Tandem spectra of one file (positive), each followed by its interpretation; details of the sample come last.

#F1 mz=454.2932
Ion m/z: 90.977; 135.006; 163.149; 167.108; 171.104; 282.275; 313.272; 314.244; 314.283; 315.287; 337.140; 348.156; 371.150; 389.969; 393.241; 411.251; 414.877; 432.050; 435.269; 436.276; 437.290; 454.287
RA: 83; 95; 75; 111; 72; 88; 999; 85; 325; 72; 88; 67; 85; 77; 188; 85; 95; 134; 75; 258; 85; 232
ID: Tentative: LPE 16:0 (C21H44NO7P, [M+H]+). Belongs to lysophosphatidylethanolamine. It comes off at 260 s.

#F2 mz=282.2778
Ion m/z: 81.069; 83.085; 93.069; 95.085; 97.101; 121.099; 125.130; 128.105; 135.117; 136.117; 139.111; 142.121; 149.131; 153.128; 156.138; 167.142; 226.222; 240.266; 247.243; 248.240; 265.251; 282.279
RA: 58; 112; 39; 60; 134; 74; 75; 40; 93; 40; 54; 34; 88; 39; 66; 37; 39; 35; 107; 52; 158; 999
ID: [M+H]+ of C18H35NO. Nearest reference: FA 18:1 amide; the fit is partial. Belongs to fatty acid amide. It comes off at 313 s.

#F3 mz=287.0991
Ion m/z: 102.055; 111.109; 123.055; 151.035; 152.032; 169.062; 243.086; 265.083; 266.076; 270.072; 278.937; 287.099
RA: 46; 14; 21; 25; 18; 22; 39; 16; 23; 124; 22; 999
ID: [M+Na]+ of C13H16N2O4: Phenylacetylglutamine, NC(=O)CCC(NC(=O)Cc1ccccc1)C(=O)O. Class: Carboxylic acids and derivatives. It comes off at 133 s.
Structure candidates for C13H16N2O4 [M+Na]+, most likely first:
- Phenylacetylglutamine, NC(=O)CCC(NC(=O)Cc1ccccc1)C(=O)O 96%
- not listed 4%

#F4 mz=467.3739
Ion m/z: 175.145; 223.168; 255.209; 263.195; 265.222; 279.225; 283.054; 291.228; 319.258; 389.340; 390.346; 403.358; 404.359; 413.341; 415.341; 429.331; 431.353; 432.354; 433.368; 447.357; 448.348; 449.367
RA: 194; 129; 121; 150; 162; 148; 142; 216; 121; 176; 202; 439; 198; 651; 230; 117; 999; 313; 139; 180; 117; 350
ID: Ion formula probably C28H51O5+. It comes off at 307 s.

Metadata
Organism: Homo sapiens
Instrument: maXis
Preparation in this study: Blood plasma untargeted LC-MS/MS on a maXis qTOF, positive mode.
Run details: method: LC-MS/MS positive mode maXis; clinical group: before antibiotics; material: blood plasma; time: 360 min after dosing; treatment: probe drugs (omeprazole, dextromethorphan, caffeine, midazolam)
Data set: INN - Drug Metabolism Blood
